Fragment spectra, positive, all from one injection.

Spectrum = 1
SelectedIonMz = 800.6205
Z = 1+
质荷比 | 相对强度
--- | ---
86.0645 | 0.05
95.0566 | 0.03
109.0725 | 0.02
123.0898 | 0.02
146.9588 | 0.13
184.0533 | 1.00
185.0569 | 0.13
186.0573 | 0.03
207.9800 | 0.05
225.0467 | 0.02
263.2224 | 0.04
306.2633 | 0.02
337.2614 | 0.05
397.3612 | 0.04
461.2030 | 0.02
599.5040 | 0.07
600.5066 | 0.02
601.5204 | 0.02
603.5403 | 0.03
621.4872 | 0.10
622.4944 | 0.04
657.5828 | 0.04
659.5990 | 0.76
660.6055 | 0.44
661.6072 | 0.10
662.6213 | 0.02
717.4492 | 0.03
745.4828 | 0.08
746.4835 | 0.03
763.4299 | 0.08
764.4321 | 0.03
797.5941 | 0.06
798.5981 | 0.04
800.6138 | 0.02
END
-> PE 40:2, C45H86NO8P, [M+H]+; phosphatidylethanolamine by its class-specific fragments. Sum composition; the individual chains are not resolved. Observed at 379 s.
Peaks: 621.4872 C34H70O7P+ | 659.5990 C43H79O4+ | 660.6055 C39H83NO4P+ | 800.6138 C45H87NO8P+ precursor

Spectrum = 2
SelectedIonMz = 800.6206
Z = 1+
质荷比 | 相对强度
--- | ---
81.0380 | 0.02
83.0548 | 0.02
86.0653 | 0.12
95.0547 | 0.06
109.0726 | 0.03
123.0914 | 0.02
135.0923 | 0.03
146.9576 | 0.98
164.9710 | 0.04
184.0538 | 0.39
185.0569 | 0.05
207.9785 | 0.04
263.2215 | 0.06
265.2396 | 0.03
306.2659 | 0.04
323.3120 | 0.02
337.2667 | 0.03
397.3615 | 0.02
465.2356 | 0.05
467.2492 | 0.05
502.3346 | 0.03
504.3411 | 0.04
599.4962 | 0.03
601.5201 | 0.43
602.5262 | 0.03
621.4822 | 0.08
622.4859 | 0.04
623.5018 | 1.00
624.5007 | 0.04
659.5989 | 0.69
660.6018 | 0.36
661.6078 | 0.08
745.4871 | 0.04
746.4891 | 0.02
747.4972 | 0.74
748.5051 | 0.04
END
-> Level 3: PE 40:2 | C45H86NO8P | [M+H]+. Only the total of carbons and double bonds is known. Observed at 398 s.
Peaks: 263.2215 C14H31O4+ | 601.5201 C39H69O4+ | 621.4822 C34H70O7P+ | 623.5018 C34H72O7P+ | 659.5989 C43H79O4+ | 660.6018 C39H83NO4P+

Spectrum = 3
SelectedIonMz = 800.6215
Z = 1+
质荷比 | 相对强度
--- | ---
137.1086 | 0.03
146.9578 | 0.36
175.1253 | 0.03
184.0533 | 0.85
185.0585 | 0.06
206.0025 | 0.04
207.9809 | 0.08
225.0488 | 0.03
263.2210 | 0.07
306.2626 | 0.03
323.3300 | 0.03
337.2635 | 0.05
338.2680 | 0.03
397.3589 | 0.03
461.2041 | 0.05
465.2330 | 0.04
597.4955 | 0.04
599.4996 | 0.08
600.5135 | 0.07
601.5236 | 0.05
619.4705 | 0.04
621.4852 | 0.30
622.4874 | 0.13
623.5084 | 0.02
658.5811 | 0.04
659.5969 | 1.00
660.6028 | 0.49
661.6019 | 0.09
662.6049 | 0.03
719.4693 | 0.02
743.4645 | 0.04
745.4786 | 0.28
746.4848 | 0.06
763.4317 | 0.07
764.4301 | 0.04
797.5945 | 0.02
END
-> [M+H]+ of PE 40:2, C45H86NO8P (rule-based lipid annotation). Observed at 364 s.
Peaks: 263.2210 C14H31O4+ | 600.5135 C35H71NO4P+ | 619.4705 C34H68O7P+ | 621.4852 C34H70O7P+ | 659.5969 C43H79O4+

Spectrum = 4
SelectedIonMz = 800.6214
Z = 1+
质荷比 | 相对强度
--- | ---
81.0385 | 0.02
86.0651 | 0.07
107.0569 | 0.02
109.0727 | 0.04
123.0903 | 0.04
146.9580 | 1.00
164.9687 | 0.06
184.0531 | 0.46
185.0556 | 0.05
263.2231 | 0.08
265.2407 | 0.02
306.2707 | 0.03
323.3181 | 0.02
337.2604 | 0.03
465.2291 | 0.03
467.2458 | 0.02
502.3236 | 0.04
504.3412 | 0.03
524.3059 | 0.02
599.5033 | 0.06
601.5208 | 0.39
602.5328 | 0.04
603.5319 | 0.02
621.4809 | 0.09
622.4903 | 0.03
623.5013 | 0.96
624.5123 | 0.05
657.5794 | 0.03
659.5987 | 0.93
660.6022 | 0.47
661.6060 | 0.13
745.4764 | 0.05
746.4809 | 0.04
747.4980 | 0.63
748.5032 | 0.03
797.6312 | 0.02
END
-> Lipid: PE 40:2 (C45H86NO8P, [M+H]+). Sum composition; the individual chains are not resolved. Observed at 401 s.
Peaks: 263.2231 C14H31O4+ | 601.5208 C39H69O4+ | 623.5013 C34H72O7P+ | 624.5123 C37H71NO4P+ | 659.5987 C43H79O4+ | 660.6022 C39H83NO4P+

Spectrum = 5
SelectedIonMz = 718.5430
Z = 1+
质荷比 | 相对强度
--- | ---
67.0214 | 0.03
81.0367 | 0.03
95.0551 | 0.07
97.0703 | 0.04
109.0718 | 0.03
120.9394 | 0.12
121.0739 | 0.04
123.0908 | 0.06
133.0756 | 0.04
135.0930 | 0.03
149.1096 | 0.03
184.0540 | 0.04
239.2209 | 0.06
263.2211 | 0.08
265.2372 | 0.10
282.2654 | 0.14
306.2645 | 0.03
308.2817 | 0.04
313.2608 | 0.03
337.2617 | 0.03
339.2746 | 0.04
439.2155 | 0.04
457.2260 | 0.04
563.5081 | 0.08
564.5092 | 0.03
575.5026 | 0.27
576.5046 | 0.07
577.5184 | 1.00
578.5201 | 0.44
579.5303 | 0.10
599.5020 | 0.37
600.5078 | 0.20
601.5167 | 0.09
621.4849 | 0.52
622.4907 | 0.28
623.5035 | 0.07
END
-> Lipid: PE 34:1 (C39H76NO8P, [M+H]+). Observed at 364 s.
Peaks: 263.2211 C14H31O4+ | 575.5026 C37H67O4+ | 577.5184 C37H69O4+ | 621.4849 C34H70O7P+ (C5H7NO lost)

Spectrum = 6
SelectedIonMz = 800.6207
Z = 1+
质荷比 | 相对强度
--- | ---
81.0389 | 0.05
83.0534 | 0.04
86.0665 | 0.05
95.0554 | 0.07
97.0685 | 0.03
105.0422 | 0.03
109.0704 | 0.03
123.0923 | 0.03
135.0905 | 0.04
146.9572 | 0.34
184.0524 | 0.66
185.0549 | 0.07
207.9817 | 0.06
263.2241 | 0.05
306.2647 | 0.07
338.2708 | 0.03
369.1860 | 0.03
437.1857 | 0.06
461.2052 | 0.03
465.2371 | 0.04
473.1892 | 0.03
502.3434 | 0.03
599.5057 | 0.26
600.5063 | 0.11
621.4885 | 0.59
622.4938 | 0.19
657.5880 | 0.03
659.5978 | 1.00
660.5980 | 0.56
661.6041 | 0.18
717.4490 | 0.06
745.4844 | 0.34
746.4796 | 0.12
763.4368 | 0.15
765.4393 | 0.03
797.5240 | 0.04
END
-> PE 40:2, C45H86NO8P, [M+H]+; phosphatidylethanolamine by its class-specific fragments. Observed at 354 s.
Peaks: 306.2647 C16H36NO4+ | 659.5978 C43H79O4+

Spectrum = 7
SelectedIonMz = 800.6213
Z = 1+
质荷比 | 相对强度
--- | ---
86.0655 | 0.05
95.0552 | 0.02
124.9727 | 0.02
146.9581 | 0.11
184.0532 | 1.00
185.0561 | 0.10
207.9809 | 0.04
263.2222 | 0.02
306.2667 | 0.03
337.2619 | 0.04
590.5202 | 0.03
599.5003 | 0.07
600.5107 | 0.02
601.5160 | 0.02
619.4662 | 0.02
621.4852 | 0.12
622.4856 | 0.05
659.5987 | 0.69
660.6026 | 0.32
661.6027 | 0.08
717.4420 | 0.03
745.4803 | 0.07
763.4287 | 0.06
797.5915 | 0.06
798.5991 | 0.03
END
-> PE 40:2, C45H86NO8P, [M+H]+; phosphatidylethanolamine by its class-specific fragments. Observed at 372 s.
Peaks: 621.4852 C34H70O7P+ | 659.5987 C43H79O4+

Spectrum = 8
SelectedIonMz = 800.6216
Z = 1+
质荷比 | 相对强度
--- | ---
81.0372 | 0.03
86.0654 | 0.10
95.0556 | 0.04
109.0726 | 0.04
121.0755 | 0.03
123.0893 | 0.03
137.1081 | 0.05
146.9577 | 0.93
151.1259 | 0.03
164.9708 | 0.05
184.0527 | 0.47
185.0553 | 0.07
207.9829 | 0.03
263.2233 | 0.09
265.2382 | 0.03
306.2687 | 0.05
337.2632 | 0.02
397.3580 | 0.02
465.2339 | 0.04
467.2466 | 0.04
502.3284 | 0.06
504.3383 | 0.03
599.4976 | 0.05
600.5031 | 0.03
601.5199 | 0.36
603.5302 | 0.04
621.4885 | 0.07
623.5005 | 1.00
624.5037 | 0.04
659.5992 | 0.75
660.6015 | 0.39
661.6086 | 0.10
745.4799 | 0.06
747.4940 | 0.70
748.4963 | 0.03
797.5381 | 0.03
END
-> Fragments are those of a phosphatidylethanolamine. Mass fits PE 40:2, C45H86NO8P, as [M+H]+. Observed at 399 s.
Peaks: 502.3284 C26H49NO6P+ | 601.5199 C39H69O4+ | 623.5005 C34H72O7P+ | 659.5992 C43H79O4+ | 660.6015 C43H80O4+•

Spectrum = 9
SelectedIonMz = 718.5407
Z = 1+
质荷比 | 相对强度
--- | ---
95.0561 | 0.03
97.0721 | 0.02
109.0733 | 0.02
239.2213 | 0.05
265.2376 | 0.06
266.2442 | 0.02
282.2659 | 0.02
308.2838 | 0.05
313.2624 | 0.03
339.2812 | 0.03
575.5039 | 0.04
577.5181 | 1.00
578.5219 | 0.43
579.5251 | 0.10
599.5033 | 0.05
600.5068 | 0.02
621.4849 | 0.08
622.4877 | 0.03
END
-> Fragments are those of a phosphatidylethanolamine. Mass fits PE 34:1, C39H76NO8P, as [M+H]+. Observed at 381 s.
Peaks: 577.5181 C37H69O4+ | 621.4849 C34H70O7P+ (C5H7NO lost)

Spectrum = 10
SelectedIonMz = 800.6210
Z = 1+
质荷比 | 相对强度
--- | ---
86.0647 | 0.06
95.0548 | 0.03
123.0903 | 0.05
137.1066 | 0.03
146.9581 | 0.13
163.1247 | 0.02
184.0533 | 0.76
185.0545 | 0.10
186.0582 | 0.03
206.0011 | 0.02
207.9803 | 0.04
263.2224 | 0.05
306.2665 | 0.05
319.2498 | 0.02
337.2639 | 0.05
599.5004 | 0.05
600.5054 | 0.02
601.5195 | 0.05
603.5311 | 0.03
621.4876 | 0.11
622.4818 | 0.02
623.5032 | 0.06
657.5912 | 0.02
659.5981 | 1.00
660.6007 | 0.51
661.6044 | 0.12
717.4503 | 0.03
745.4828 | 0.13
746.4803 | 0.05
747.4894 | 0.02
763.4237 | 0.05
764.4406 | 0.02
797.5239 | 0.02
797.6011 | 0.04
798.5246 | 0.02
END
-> Fragments are those of a phosphatidylethanolamine. Mass fits PE 40:2, C45H86NO8P, as [M+H]+. Observed at 382 s.
Peaks: 263.2224 C14H31O4+ | 601.5195 C39H69O4+ | 623.5032 C34H72O7P+ | 659.5981 C43H79O4+

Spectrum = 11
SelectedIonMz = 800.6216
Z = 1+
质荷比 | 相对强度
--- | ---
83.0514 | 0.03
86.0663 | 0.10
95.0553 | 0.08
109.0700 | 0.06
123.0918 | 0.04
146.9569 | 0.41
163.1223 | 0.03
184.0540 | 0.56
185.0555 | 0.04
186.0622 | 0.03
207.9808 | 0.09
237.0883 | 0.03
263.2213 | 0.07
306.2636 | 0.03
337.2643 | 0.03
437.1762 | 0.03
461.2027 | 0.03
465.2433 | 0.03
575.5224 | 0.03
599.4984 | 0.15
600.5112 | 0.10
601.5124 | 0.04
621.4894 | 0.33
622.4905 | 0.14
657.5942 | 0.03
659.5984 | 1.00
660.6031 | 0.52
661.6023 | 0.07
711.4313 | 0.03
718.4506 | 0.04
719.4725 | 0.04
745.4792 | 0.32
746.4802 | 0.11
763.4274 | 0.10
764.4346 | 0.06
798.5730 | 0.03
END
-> [M+H]+ of PE 40:2, C45H86NO8P (rule-based lipid annotation). Observed at 357 s.
Peaks: 263.2213 C14H31O4+ | 600.5112 C35H71NO4P+ | 621.4894 C37H68NO4P+• | 659.5984 C43H79O4+ | 660.6031 C39H83NO4P+

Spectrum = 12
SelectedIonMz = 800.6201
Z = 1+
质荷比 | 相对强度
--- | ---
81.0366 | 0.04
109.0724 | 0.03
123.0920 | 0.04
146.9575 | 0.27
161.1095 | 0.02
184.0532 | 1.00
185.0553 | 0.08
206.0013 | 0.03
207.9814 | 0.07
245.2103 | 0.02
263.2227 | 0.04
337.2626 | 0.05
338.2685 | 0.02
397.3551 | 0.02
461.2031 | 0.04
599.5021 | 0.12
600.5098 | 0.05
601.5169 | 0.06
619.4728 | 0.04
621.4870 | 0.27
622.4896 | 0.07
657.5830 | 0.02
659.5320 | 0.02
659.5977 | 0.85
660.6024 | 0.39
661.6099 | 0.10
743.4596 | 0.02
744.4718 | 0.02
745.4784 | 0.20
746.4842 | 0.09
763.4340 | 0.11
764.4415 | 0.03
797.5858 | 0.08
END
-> PE 40:2, C45H86NO8P, [M+H]+; phosphatidylethanolamine by its class-specific fragments. Observed at 366 s.
Peaks: 600.5098 C35H71NO4P+ | 601.5169 C39H69O4+ | 619.4728 C34H68O7P+ | 621.4870 C34H70O7P+ | 659.5977 C43H79O4+ | 661.6099 C43H81O4+

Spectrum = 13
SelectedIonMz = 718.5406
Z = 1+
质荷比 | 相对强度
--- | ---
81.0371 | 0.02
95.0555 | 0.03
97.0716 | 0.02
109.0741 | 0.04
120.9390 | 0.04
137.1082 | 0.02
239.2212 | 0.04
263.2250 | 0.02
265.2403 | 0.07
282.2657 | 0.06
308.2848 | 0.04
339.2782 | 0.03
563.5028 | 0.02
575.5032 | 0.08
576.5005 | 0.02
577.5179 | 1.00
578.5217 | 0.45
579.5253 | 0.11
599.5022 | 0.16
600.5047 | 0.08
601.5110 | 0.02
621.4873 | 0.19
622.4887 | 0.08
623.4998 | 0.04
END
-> [M+H]+ of PE 34:1, C39H76NO8P (rule-based lipid annotation). Observed at 370 s.
Peaks: 575.5032 C37H67O4+ | 577.5179 C37H69O4+ | 621.4873 C34H70O7P+ (C5H7NO lost)

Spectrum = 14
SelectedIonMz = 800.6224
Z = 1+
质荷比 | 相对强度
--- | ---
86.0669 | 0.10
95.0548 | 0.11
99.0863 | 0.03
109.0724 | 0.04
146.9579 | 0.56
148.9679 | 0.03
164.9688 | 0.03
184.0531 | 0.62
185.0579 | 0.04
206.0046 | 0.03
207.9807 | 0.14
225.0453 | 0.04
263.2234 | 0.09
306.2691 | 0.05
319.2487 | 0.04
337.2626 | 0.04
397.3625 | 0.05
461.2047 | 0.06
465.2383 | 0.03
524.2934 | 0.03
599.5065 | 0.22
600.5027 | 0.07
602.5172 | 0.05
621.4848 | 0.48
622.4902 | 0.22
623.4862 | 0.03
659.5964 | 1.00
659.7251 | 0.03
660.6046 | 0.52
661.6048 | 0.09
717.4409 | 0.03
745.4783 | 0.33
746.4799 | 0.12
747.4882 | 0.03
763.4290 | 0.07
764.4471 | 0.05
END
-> Fragments are those of a phosphatidylethanolamine. Mass fits PE 40:2, C45H86NO8P, as [M+H]+. Observed at 356 s.
Peaks: 602.5172 C38H68NO4+ | 621.4848 C34H70O7P+ | 659.5964 C43H79O4+ | 660.6046 C39H83NO4P+

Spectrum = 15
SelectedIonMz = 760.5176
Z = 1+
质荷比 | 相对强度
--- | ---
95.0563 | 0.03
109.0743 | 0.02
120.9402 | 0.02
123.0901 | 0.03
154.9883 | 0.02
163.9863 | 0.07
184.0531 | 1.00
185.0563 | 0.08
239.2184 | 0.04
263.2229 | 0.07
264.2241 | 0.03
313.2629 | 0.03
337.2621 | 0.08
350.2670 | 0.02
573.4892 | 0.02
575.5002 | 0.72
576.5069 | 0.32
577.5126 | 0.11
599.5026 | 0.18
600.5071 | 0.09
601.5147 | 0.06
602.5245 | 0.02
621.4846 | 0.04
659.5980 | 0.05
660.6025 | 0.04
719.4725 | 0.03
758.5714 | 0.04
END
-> Level 3: PS 34:2 | C40H74NO10P | [M+H]+. Observed at 367 s.
Peaks: 263.2229 C14H31O4+ | 575.5002 C37H67O4+ | 599.5026 C39H67O4+ | 621.4846 C34H70O7P+

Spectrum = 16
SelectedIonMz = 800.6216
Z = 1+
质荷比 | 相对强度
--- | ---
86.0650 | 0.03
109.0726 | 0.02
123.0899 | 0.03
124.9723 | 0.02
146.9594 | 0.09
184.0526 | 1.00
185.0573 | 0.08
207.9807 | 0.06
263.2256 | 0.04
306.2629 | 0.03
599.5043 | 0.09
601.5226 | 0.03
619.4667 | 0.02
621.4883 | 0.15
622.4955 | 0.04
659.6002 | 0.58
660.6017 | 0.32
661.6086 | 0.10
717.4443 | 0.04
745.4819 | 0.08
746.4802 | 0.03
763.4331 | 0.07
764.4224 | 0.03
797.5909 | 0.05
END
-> PE 40:2, C45H86NO8P, [M+H]+; phosphatidylethanolamine by its class-specific fragments. Observed at 370 s.
Peaks: 622.4955 C37H69NO4P+ | 659.6002 C43H79O4+ | 660.6017 C39H83NO4P+

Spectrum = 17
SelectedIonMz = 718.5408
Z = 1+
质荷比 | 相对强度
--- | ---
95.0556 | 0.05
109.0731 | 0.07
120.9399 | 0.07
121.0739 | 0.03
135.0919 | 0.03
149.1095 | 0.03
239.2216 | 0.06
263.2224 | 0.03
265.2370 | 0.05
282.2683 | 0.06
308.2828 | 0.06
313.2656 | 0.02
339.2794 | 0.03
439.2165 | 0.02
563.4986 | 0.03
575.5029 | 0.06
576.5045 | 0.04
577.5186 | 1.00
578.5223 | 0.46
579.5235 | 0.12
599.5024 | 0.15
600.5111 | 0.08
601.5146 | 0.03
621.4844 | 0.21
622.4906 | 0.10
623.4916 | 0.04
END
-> PE 34:1, C39H76NO8P, [M+H]+; phosphatidylethanolamine by its class-specific fragments. Sum composition; the individual chains are not resolved. Observed at 368 s.
Peaks: 575.5029 C37H67O4+ | 577.5186 C37H69O4+ | 600.5111 C35H71NO4P+ | 621.4844 C34H70O7P+ (C5H7NO lost)

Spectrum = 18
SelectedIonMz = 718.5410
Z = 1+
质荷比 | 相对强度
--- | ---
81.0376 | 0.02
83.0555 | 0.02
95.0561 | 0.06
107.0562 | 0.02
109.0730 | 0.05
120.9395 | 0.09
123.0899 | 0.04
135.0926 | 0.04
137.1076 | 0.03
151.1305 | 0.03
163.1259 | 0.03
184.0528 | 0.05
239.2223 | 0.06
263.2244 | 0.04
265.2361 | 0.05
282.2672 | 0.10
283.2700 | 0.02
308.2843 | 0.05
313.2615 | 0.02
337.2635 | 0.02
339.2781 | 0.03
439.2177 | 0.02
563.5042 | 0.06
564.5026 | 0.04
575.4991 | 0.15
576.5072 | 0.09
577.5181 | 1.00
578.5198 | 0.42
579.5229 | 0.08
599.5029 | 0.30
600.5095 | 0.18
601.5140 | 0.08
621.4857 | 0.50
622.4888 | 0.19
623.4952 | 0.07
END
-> [M+H]+ of PE 34:1, C39H76NO8P (rule-based lipid annotation). Observed at 365 s.
Peaks: 563.5042 C36H67O4+ | 577.5181 C37H69O4+ | 600.5095 C35H71NO4P+ | 621.4857 C34H70O7P+ (C5H7NO lost)

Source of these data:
Organism listed for the study: Several mushrooms species
Mass spectrometer: impact HD
Extract: methanol
Material: mushroom fruiting body tissue
Setting: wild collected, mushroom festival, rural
Study: Mount Pisgah Mushrooms 2019 Samples
Tags: Mushrooms, Mount Pisgah
